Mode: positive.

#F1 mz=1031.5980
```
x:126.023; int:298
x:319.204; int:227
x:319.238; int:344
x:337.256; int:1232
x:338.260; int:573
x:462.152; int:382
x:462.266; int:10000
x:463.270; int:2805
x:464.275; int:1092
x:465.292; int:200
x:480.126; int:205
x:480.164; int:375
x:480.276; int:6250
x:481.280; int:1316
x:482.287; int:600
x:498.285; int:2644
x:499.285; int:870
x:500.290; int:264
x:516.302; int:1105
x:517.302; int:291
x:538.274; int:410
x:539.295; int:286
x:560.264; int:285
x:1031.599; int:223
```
Ion formula C52H91N2O14S2+; adduct and structure open. Class: Steroids and steroid derivatives. Retention 266 s.
Possible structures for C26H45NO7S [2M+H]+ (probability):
Taurocholic acid, CC(CCC(=O)NCCS(=O)(=O)O)C1CCC2C3C(O)CC4CC(O)CCC4(C)C3CC(O)C12C 0.30
CC1CC(O)CC2CC(O)C3C(CC(O)C4(C)C(C(C)CCC(=O)NCCS(=O)(=O)O)CCC34)C12 0.03
other 0.67

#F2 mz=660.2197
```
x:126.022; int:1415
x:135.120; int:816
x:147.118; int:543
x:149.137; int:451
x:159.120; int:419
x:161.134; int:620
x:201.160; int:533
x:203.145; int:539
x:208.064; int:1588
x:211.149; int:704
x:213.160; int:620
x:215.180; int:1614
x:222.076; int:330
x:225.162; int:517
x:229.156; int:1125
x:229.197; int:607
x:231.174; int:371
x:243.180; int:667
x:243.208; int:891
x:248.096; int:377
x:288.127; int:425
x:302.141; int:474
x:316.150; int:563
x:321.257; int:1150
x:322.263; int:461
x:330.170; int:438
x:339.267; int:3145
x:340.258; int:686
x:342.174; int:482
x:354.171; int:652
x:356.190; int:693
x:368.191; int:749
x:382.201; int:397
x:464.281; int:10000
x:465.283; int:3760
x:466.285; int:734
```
Ion C26H46NO12S3+, likely [M+H]+ of C26H45NO12S3; structure open. Retention 218 s.
Fragment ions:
339.267 C24H35O+
321.257 C24H33+
243.208 C18H27+
243.180 C14H27OS+
229.156 C16H21O+
225.162 C17H21+
215.180 C16H23+
208.064 C7H14NO4S+
161.134 C12H17+
159.120 C9H19S+
147.118 C11H15+
126.022 C2H8NO3S+
Possible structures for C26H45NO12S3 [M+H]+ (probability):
CC(CCC(=O)NCCS(=O)(=O)O)C1CCC2C3CCC4CC(OS(=O)(=O)O)CCC4(C)C3CC(OS(=O)(=O)O)C12C (in silico) 0.13
other 0.87

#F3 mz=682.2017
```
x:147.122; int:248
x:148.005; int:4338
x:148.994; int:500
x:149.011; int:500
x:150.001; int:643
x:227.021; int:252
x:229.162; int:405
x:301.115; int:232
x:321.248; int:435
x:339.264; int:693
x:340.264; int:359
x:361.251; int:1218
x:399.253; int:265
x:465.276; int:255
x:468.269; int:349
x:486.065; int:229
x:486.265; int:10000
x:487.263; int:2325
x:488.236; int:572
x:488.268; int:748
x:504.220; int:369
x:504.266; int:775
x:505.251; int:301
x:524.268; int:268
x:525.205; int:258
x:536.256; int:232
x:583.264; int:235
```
Ion C26H45NNaO12S3+, likely [M+Na]+ of C26H45NO12S3; structure open. Retention 225 s.
Fragment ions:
339.264 C22H36NaO+
321.248 C17H37O3S+
229.162 C13H25OS+
Possible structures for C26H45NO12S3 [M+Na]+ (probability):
CC(CCC(=O)NCCS(=O)(=O)O)C1CCC2C3CCC4CC(OS(=O)(=O)O)CCC4(C)C3CC(OS(=O)(=O)O)C12C (in silico) 0.11
CC(CCC(=O)NCCS(=O)(=O)O)C1CCC2C3C(OS(=O)(=O)O)CC4CC(OS(=O)(=O)O)CCC4(C)C3CCC12C (in silico) 0.04
other 0.85

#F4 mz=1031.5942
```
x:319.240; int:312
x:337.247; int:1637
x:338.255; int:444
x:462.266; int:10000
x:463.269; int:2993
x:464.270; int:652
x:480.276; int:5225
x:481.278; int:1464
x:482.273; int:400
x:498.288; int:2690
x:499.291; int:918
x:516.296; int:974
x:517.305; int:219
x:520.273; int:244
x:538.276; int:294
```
Ion formula C52H91N2O14S2+; adduct and structure open. Class: Steroids and steroid derivatives. Retention 265 s.
Possible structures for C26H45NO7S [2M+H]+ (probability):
Taurocholic acid, CC(CCC(=O)NCCS(=O)(=O)O)C1CCC2C3C(O)CC4CC(O)CCC4(C)C3CC(O)C12C 0.30
CC1CC(O)CC2CC(O)C3C(CC(O)C4(C)C(C(C)CCC(=O)NCCS(=O)(=O)O)CCC34)C12 0.03
other 0.67

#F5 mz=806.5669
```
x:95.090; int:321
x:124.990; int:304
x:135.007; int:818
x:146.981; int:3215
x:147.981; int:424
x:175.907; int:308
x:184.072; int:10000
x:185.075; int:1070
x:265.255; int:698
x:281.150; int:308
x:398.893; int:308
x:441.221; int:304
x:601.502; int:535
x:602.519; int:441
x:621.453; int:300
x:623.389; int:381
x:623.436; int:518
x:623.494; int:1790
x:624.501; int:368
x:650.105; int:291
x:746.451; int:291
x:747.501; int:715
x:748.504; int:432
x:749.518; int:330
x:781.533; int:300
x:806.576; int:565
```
Ion C46H81NO8P+, likely [M+H]+ of C46H80NO8P; structure open. Retention 460 s.
Fragment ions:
806.576 C46H81NO8P+ (precursor)
747.501 C43H72O8P+ (C3H9N lost)
602.519 C38H68NO4+
265.255 C18H33O+
184.072 C5H15NO4P+
147.981 C3H3NO4P+

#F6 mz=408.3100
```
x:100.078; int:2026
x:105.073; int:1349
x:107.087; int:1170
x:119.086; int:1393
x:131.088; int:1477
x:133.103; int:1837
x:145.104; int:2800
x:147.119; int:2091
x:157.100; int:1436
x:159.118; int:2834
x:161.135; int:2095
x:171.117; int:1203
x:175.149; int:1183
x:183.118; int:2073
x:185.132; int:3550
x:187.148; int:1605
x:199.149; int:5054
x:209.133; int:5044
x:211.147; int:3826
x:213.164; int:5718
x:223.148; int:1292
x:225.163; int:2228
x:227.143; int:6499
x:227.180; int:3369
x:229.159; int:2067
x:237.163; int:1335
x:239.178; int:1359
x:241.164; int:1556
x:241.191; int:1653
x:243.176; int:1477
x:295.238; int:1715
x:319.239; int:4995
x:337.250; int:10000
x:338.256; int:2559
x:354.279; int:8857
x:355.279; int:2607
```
Ion C24H42NO4+, likely [M+H]+ of C24H41NO4; structure open. Retention 275 s.
Fragment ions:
354.279 C24H36NO+ (3 H2O lost)
337.250 C24H33O+ (H9NO3 lost)
223.148 C17H19+ (C7H23NO4 lost)
213.164 C16H21+ (C8H21NO4 lost)
211.147 C16H19+ (C8H23NO4 lost)
209.133 C16H17+ (C8H25NO4 lost)
199.149 C15H19+
187.148 C14H19+
185.132 C14H17+
183.118 C14H15+
175.149 C13H19+
171.117 C13H15+
159.118 C12H15+
157.100 C12H13+
147.119 C11H15+
133.103 C10H13+
119.086 C9H11+
107.087 C8H11+
Possible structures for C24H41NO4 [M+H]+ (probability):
CC(CCC(N)=O)C1CCC2C3C(O)CC4CC(O)CCC4(C)C3CC(O)C12C 0.45
CC(CCC(=O)O)C1CCC2C3C(O)CC4CC(N)CCC4(C)C3CC(O)C12C 0.05
other 0.50

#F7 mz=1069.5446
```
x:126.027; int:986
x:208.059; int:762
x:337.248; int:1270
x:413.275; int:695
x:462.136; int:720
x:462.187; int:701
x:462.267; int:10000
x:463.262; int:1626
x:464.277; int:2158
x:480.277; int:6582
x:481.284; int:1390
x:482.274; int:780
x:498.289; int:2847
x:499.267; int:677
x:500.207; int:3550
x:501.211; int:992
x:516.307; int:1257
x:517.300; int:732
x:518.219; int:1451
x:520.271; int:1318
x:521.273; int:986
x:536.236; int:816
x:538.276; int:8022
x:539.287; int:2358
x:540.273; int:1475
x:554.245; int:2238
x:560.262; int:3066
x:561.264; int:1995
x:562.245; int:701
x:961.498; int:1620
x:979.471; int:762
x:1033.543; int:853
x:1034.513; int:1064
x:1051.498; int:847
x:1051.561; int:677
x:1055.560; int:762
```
Ion formula C52H90KN2O14S2+; adduct and structure open. Another ion of the same compound would help confirm this. Retention 264 s.
Fragment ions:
1034.513 C52H85KNO13S2+ (H2O + NH3 lost)

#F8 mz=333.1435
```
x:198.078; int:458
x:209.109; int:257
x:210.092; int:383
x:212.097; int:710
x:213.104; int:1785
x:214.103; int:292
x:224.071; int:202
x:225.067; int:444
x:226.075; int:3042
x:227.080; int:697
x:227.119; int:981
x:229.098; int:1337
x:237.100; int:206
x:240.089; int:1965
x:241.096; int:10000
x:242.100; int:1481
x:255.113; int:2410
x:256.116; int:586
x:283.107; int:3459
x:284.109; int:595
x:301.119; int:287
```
Ion C17H21N2O5+, likely [M+H]+ of C17H20N2O5; structure open. Retention 221 s.
Fragment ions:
283.107 C16H15N2O3+ (CH6O2 lost)
255.113 C15H15N2O2+ (C2H6O3 lost)
241.096 C14H13N2O2+ (C3H8O3 lost)
229.098 C13H13N2O2+ (C4H8O3 lost)
227.119 C14H15N2O+ (C3H6O4 lost)
213.104 C13H13N2O+ (C4H8O4 lost)
198.078 C9H12NO4+ (C8H9NO lost)

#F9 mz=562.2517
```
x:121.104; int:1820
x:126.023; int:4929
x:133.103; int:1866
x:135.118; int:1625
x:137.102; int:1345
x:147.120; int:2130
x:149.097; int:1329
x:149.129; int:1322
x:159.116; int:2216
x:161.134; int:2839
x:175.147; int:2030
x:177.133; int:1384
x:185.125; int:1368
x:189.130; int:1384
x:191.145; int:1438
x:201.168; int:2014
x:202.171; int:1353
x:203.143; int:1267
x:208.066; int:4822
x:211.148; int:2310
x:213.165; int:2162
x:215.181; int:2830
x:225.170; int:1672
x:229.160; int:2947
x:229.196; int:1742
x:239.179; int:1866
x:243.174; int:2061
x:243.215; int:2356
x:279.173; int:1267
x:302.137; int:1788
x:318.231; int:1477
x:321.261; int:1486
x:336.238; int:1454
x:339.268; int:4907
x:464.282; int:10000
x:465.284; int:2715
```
Ion formula C26H44NO8S2+; adduct and structure open. Class: Steroids and steroid derivatives. Retention 223 s.
Fragment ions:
464.282 C26H42NO4S+ (H2O4S lost)
339.268 C24H35O+
302.137 C17H20NO4+
279.173 C20H23O+
243.215 C15H31S+
243.174 C17H23O+
239.179 C18H23+
229.196 C17H25+
225.170 C14H25S+
213.165 C16H21+
211.148 C16H19+
208.066 C7H14NO4S+
203.143 C14H19O+
201.168 C12H25S+
177.133 C9H21OS+
175.147 C13H19+
161.134 C12H17+
159.116 C12H15+
149.097 C10H13O+
147.120 C8H19S+
135.118 C10H15+
126.023 C2H8NO3S+

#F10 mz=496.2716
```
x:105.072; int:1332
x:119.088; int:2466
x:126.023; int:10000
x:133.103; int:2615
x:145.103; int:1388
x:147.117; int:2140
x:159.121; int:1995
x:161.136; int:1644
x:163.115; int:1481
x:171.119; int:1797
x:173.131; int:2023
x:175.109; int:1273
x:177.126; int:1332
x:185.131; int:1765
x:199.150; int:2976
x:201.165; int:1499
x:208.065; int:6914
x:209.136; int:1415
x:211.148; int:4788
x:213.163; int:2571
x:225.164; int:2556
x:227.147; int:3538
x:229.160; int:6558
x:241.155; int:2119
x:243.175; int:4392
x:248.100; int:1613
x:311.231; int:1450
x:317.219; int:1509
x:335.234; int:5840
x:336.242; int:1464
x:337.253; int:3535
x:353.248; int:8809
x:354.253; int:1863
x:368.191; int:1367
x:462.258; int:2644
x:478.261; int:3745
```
Ion formula C26H42NO6S+; adduct and structure open. Class: Steroids and steroid derivatives. Retention 241 s.
Fragment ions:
478.261 C26H40NO5S+ (H2O lost)
368.191 C19H30NO4S+ (C7H12O2 lost)
336.242 C16H34NO6+ (C10H8S lost)
335.234 C24H31O+ (C2H11NO5S lost)
227.147 C13H23OS+
225.164 C17H21+
213.163 C16H21+
211.148 C16H19+
209.136 C13H21S+
208.065 C7H14NO4S+
201.165 C15H21+
185.131 C14H17+
177.126 C12H17O+
173.131 C13H17+
163.115 C8H19OS+
161.136 C9H21S+
159.121 C9H19S+
147.117 C11H15+
145.103 C11H13+
126.023 C2H8NO3S+
119.088 C6H15S+
105.072 C5H13S+

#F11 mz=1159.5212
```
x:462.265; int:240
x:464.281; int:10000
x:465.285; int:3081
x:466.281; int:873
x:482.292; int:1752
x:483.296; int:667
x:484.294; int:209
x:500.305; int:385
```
Level 3: C26H45NO9S2 | [2M+H]+ | CC(CCC(=O)NCCS(=O)(=O)O)C1CCC2C3CCC4CC(OS(=O)(=O)O)CCC4(C)C3CC(O)C12C or isomer. Retention 234 s.

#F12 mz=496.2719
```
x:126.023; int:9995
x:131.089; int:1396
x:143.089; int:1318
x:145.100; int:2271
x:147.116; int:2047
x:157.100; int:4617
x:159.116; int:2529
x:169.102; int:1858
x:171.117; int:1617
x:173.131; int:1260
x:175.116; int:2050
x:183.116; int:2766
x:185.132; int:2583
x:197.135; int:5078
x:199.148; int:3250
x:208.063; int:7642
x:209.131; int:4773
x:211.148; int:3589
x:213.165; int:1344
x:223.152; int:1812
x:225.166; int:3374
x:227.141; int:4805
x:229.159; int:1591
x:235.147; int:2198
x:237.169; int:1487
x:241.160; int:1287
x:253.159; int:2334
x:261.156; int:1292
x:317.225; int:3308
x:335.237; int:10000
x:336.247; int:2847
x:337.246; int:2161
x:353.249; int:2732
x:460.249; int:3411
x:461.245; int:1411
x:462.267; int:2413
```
Ion formula C26H42NO6S+; adduct and structure open. Class: Steroids and steroid derivatives. Retention 228 s.
Fragment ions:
460.249 C26H38NO4S+ (2 H2O lost)
317.225 C24H29+ (C2H13NO6S lost)
235.147 C18H19+
229.159 C16H21O+
227.141 C16H19O+
211.148 C16H19+
209.131 C16H17+
208.063 C7H14NO4S+
199.148 C15H19+
185.132 C14H17+
183.116 C14H15+
175.116 C9H19OS+
173.131 C13H17+
171.117 C13H15+
169.102 C13H13+
159.116 C12H15+
157.100 C12H13+
147.116 C11H15+
145.100 C11H13+
143.089 C8H15S+
131.089 C7H15S+
126.023 C2H8NO3S+

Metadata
Source given for the study: animalia
Instrument: maXis
Preparation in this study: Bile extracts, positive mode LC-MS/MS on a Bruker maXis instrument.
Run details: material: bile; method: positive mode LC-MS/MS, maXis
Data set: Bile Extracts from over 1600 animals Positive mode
Keywords: Bile Acids, Animals, Bile Salts
Repository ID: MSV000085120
